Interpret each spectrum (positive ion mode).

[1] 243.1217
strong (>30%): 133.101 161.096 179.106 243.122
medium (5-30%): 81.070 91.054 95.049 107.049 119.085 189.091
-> Composition C12H19O5+; not identified further. Eluted at 3.0 min.
Peak formulas, by exact mass: 243.122: C12H19O5+ (precursor); 189.091: C12H13O2+; 179.106: C11H15O2+; 161.096: C11H13O+; 133.101: C10H13+; 119.085: C9H11+; 107.049: C7H7O+; 95.049: C6H7O+; 91.054: C7H7+; 81.070: C6H9+

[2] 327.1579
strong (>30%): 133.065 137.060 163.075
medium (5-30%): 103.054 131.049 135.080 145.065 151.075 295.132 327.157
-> Composition C20H23O4+; not identified further. Eluted at 3.0 min.
Peak formulas, by exact mass: 327.157: C20H23O4+ (precursor); 295.132: C19H19O3+; 163.075: C10H11O2+; 151.075: C9H11O2+; 145.065: C10H9O+; 137.060: C8H9O2+; 133.065: C9H9O+; 131.049: C9H7O+; 103.054: C8H7+

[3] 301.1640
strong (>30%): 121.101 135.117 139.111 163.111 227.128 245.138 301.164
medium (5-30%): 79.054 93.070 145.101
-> Composition C15H25O6+; not identified further. Eluted at 3.1 min.
Peak formulas, by exact mass: 301.164: C15H25O6+ (precursor); 245.138: C12H21O5+; 227.128: C12H19O4+; 163.111: C11H15O+; 145.101: C11H13+; 139.111: C9H15O+; 135.117: C10H15+; 93.070: C7H9+; 79.054: C6H7+

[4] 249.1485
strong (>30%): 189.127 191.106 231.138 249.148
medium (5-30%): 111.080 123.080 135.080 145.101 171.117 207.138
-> Composition C15H21O3+; not identified further. Eluted at 3.2 min.
Peak formulas, by exact mass: 249.148: C15H21O3+ (precursor); 231.138: C15H19O2+; 207.138: C13H19O2+; 191.106: C12H15O2+; 189.127: C13H17O+; 171.117: C13H15+; 145.101: C11H13+; 111.080: C7H11O+

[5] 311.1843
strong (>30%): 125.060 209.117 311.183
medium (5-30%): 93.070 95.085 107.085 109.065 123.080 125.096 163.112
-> Unassigned. Eluted at 3.2 min.

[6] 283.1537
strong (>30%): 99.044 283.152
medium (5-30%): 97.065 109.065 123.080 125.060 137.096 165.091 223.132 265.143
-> Not annotated. Eluted at 3.2 min.

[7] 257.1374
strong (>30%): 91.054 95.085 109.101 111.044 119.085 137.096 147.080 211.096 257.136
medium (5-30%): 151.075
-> Unassigned. Eluted at 3.2 min.

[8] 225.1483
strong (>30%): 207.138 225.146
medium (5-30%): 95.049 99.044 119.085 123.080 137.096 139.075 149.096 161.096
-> No annotation. Eluted at 3.2 min.

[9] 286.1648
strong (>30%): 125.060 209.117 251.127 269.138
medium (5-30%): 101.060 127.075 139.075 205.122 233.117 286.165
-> Ion C14H24NO5+, likely [M+NH4]+ of C14H20O5; structure open. Eluted at 3.2 min.
Peak formulas, by exact mass: 286.165: C14H24NO5+ (precursor); 269.138: C14H21O5+; 251.127: C14H19O4+; 233.117: C14H17O3+; 209.117: C12H17O3+; 205.122: C13H17O2+; 139.075: C8H11O2+; 127.075: C7H11O2+; 125.060: C7H9O2+; 101.060: C5H9O2+
Possible structures for C14H20O5 [M+NH4]+ (probability): 0.47 CC1(C2CCC(C3(C)CCC(=O)O3)O2)CCC(=O)O1; 0.53 none of these

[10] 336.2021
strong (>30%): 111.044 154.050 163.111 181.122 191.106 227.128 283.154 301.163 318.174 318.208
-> Composition C15H30NO7+; not identified further. Eluted at 3.3 min.
Peak formulas, by exact mass: 301.163: C15H25O6+; 283.154: C15H23O5+; 227.128: C12H19O4+; 191.106: C12H15O2+; 181.122: C11H17O2+; 163.111: C11H15O+; 154.050: C7H8NO3+; 111.044: C6H7O2+

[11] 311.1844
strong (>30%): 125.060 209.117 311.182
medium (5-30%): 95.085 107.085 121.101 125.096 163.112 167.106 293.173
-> Not annotated. Eluted at 3.3 min.

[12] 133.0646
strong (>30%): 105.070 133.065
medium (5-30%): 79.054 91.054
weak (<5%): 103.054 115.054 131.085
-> Composition C9H9O+; not identified further. Eluted at 3.3 min.
Peak formulas, by exact mass: 133.065: C9H9O+ (precursor); 115.054: C9H7+; 105.070: C8H9+; 103.054: C8H7+; 91.054: C7H7+; 79.054: C6H7+

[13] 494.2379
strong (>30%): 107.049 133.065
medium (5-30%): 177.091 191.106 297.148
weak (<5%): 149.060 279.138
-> [M+NH4]+, C25H32O9, c1cc(CCC(=O)CC(CCc2ccc(O)cc2)OC2OC(CO)C(O)C(O)C2O)ccc1O, 1,7-bis(4-hydroxyphenyl)-5-[(2R,3R,4S,5S,6R)-3,4,5-trihydroxy-6-(hydroxymethyl)oxan-2-yl]oxyheptan-3-one [level 2] A positional isomer or stereoisomer could give the same spectrum. Eluted at 3.3 min.
Peak formulas, by exact mass: 297.148: C19H21O3+; 191.106: C12H15O2+; 177.091: C11H13O2+; 149.060: C9H9O2+; 133.065: C9H9O+; 107.049: C7H7O+

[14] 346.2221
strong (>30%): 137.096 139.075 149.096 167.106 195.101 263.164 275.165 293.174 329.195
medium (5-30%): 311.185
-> Composition C17H32NO6+; not identified further. Eluted at 3.3 min.
Peak formulas, by exact mass: 329.195: C17H29O6+; 311.185: C17H27O5+; 293.174: C17H25O4+; 275.165: C17H23O3+; 263.164: C16H23O3+; 167.106: C10H15O2+; 149.096: C10H13O+; 139.075: C8H11O2+; 137.096: C9H13O+

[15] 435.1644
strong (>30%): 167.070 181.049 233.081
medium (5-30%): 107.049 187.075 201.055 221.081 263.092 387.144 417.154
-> Ion C22H27O9+, likely [M+H]+ of C22H26O9; structure open. Eluted at 3.3 min.
Peak formulas, by exact mass: 417.154: C22H25O8+; 387.144: C21H23O7+; 263.092: C14H15O5+; 233.081: C13H13O4+; 221.081: C12H13O4+; 201.055: C12H9O3+; 187.075: C12H11O2+; 181.049: C9H9O4+; 167.070: C9H11O3+; 107.049: C7H7O+
Possible structures for C22H26O9 [M+H]+ (probability): 0.45 Ciwujiatone, COc1cc(C(=O)C2COC(c3cc(OC)c(O)c(OC)c3)C2CO)cc(OC)c1O; 0.03 COc1cc(C2OCC3C2COC3(O)c2cc(OC)c(O)c(OC)c2)cc(OC)c1O (in silico); 0.52 none of these

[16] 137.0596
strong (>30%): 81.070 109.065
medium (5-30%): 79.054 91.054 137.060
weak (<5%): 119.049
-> Composition C8H9O2+; not identified further. Eluted at 3.3 min.
Peak formulas, by exact mass: 137.060: C8H9O2+ (precursor); 119.049: C8H7O+; 109.065: C7H9O+; 91.054: C7H7+; 81.070: C6H9+; 79.054: C6H7+

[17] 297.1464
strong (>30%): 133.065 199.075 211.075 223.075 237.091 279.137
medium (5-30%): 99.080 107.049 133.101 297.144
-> Ion C19H21O3+, likely [M+H]+ of C19H20O3; structure open. Eluted at 3.3 min.
Peak formulas, by exact mass: 279.137: C19H19O2+; 237.091: C16H13O2+; 223.075: C15H11O2+; 211.075: C14H11O2+; 199.075: C13H11O2+; 133.101: C10H13+; 133.065: C9H9O+; 107.049: C7H7O+; 99.080: C6H11O+

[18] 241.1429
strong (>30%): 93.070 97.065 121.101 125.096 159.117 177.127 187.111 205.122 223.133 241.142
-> Unknown. Eluted at 3.3 min.

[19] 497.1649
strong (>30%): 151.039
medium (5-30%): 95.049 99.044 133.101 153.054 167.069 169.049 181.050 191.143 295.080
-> Composition C23H29O12+; not identified further. Class: Tannins. Eluted at 3.4 min.
Peak formulas, by exact mass: 295.080: C14H15O7+; 191.143: C13H19O+; 181.050: C9H9O4+; 169.049: C8H9O4+; 167.069: C9H11O3+; 153.054: C8H9O3+; 151.039: C8H7O3+; 133.101: C10H13+; 99.044: C5H7O2+; 95.049: C6H7O+

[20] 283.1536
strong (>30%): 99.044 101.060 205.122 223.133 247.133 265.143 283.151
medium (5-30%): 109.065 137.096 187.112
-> Unassigned. Eluted at 3.4 min.

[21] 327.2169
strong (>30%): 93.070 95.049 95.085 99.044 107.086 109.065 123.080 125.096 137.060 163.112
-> Ion C18H31O5+, likely [M+H]+ of C18H30O5; structure open. Eluted at 3.4 min.
Peak formulas, by exact mass: 163.112: C11H15O+; 137.060: C8H9O2+; 109.065: C7H9O+; 107.086: C8H11+; 99.044: C5H7O2+; 95.085: C7H11+; 95.049: C6H7O+; 93.070: C7H9+

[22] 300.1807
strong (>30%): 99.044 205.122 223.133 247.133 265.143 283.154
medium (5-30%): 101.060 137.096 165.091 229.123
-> Ion C15H26NO5+, likely [M+NH4]+ of C15H22O5; structure open. Eluted at 3.4 min.
Peak formulas, by exact mass: 283.154: C15H23O5+; 265.143: C15H21O4+; 247.133: C15H19O3+; 229.123: C15H17O2+; 223.133: C13H19O3+; 205.122: C13H17O2+; 165.091: C10H13O2+; 137.096: C9H13O+; 101.060: C5H9O2+; 99.044: C5H7O2+
Possible structures for C15H22O5 [M+NH4]+ (probability): 0.13 2,5,8,11,14-Pentadecanepentone, CC(=O)CCC(=O)CCC(=O)CCC(=O)CCC(C)=O; 0.87 none of these

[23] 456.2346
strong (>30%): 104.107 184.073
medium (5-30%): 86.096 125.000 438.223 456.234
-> Ion C19H39NO9P+, likely [M+H]+ of C19H38NO9P; structure open. Eluted at 3.4 min.
Peak formulas, by exact mass: 456.234: C19H39NO9P+ (precursor); 438.223: C19H37NO8P+; 184.073: C5H15NO4P+; 125.000: C2H6O4P+; 104.107: C5H14NO+; 86.096: C5H12N+
Possible structures for C19H38NO9P [M+H]+ (probability): 0.13 CCOC(=O)CCCCCCCC(=O)OCC(O)COP(=O)([O-])OCC[N+](C)(C)C (in silico); 0.87 none of these

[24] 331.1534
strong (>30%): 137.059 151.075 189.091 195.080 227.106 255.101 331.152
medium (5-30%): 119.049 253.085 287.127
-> Composition C19H23O5+; not identified further. Eluted at 3.4 min.
Peak formulas, by exact mass: 331.152: C19H23O5+ (precursor); 287.127: C17H19O4+; 255.101: C16H15O3+; 253.085: C16H13O3+; 227.106: C15H15O2+; 195.080: C14H11O+; 189.091: C12H13O2+; 151.075: C9H11O2+; 137.059: C8H9O2+; 119.049: C8H7O+

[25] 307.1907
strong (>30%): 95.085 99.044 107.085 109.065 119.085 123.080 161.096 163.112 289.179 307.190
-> Composition C18H27O4+; not identified further. Eluted at 3.5 min.
Peak formulas, by exact mass: 307.190: C18H27O4+ (precursor); 289.179: C18H25O3+; 163.112: C11H15O+; 161.096: C11H13O+; 119.085: C9H11+; 109.065: C7H9O+; 107.085: C8H11+; 99.044: C5H7O2+; 95.085: C7H11+

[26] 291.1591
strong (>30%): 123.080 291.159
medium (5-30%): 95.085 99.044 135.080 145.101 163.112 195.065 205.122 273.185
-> Composition C17H23O4+; not identified further. Eluted at 3.5 min.
Peak formulas, by exact mass: 291.159: C17H23O4+ (precursor); 205.122: C13H17O2+; 195.065: C10H11O4+; 163.112: C11H15O+; 145.101: C11H13+; 99.044: C5H7O2+; 95.085: C7H11+

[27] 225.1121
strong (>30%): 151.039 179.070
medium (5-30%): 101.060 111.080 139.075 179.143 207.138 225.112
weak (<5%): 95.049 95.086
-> Ion C12H17O4+, likely [M+H]+ of C12H16O4; structure open. Eluted at 3.5 min.
Peak formulas, by exact mass: 225.112: C12H17O4+ (precursor); 179.070: C10H11O3+; 151.039: C8H7O3+; 139.075: C8H11O2+; 111.080: C7H11O+; 101.060: C5H9O2+; 95.086: C7H11+; 95.049: C6H7O+
Possible structures for C12H16O4 [M+H]+ (probability): 0.19 5-(diethoxymethyl)-1,3-benzodioxole, CCOC(OCC)c1ccc2c(c1)OCO2; 0.81 none of these

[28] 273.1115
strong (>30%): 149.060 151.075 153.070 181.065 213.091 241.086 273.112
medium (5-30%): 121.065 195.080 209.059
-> Level 3: related to the [M+H]+ ion of Rhapontigenin, COc1ccc(C=Cc2cc(O)cc(O)c2)cc1O, with +CH2 (+14.0157 Da). 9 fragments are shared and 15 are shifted. That gives C16H16O4 ([M+H]+). Suggests one more CH2 (methylated form or homolog). Treat the relationship as a lead only. Eluted at 3.5 min.
Peak formulas, by exact mass: 273.112: C16H17O4+ (precursor); 241.086: C15H13O3+; 213.091: C14H13O2+; 209.059: C14H9O2+; 195.080: C14H11O+; 181.065: C13H9O+; 153.070: C12H9+; 151.075: C9H11O2+; 149.060: C9H9O2+; 121.065: C8H9O+

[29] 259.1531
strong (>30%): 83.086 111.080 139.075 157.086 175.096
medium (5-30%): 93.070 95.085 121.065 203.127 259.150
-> Ion C13H23O5+, likely [M+H]+ of C13H22O5; structure open. Eluted at 3.6 min.
Peak formulas, by exact mass: 203.127: C10H19O4+; 175.096: C8H15O4+; 157.086: C8H13O3+; 139.075: C8H11O2+; 121.065: C8H9O+; 111.080: C7H11O+; 95.085: C7H11+; 93.070: C7H9+; 83.086: C6H11+

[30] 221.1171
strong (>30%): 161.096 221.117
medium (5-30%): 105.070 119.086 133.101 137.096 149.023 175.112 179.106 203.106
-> Composition C13H17O3+; not identified further. Eluted at 3.6 min.
Peak formulas, by exact mass: 221.117: C13H17O3+ (precursor); 203.106: C13H15O2+; 179.106: C11H15O2+; 175.112: C12H15O+; 161.096: C11H13O+; 149.023: C8H5O3+; 137.096: C9H13O+; 133.101: C10H13+; 119.086: C9H11+; 105.070: C8H9+

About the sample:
Source given for the study: Homo sapiens
Mass spectrometer: Q Exactive
Preparation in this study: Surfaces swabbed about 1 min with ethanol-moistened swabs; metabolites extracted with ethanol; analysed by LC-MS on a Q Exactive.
Setting: house
Extract: ethanol
Material: surface swab
Dataset: Homechem LCMS data
Tags: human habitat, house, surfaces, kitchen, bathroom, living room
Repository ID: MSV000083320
